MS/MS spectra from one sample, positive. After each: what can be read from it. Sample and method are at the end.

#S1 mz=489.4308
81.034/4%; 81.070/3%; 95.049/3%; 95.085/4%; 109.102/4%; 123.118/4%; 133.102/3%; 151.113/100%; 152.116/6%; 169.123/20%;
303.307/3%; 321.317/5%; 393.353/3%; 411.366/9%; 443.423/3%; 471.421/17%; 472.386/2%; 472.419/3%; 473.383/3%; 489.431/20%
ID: Best ion formula, uncertain: C32H57O3+. Possibly formed in the source. Elutes at 15.1 min.
Assigned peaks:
- 489.431 C32H57O3+ precursor
- 471.421 C32H55O2+ loss of H2O
- 411.366 C29H47O+ loss of C3H10O2
- 321.317 C22H41O+ loss of C10H16O2
- 169.123 C10H17O2+
- 151.113 C10H15O+
- 109.102 C8H13+
- 95.085 C7H11+

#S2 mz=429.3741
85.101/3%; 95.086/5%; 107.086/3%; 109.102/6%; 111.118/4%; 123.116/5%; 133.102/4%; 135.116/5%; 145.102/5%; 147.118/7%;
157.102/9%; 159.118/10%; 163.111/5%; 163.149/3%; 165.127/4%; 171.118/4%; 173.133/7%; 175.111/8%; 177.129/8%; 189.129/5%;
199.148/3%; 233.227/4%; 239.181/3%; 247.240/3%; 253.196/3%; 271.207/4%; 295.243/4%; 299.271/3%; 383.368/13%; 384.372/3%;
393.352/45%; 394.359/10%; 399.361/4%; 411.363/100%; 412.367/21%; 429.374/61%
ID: The ion is C29H49O2+. Elutes at 15.0 min.
Assigned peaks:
- 429.374 C29H49O2+ precursor
- 411.363 C29H47O+ loss of H2O
- 394.359 C29H46+•
- 393.352 C29H45+ loss of 2 H2O
- 383.368 C28H47+ loss of CH2O2
- 271.207 C19H27O+ loss of C10H22O
- 189.129 C13H17O+
- 177.129 C12H17O+
- 173.133 C13H17+
- 171.118 C13H15+
- 157.102 C12H13+
- 145.102 C11H13+
- 109.102 C8H13+
- 95.086 C7H11+

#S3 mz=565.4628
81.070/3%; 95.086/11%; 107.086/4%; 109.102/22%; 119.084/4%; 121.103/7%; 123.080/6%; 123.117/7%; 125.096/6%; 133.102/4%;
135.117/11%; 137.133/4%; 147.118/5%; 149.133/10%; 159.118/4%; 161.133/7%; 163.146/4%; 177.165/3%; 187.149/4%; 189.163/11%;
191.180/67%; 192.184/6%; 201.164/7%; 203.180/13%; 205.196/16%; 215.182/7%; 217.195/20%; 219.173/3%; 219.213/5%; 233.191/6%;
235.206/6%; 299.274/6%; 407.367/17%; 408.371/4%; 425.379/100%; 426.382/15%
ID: Ion C38H61O3+, likely [M+H]+ of C38H60O3; structure open. Elutes at 15.1 min.
Assigned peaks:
- 425.379 C30H49O+ loss of C8H12O2
- 407.367 C30H47+ loss of C8H14O3
- 299.274 C22H35+
- 235.206 C16H27O+
- 233.191 C16H25O+
- 217.195 C16H25+
- 215.182 C16H23+
- 205.196 C15H25+
- 203.180 C15H23+
- 201.164 C15H21+
- 191.180 C14H23+
- 189.163 C14H21+
- 137.133 C10H17+
- 125.096 C8H13O+
- 123.080 C8H11O+
- 109.102 C8H13+
- 107.086 C8H11+
- 95.086 C7H11+

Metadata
Source given for the study: eudicotyledons
Acquired on: Maxis II q-TOF
Preparation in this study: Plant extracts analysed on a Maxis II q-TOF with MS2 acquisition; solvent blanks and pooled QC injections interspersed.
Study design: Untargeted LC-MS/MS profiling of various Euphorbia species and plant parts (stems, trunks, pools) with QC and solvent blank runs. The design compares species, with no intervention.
Title: Various plant parts
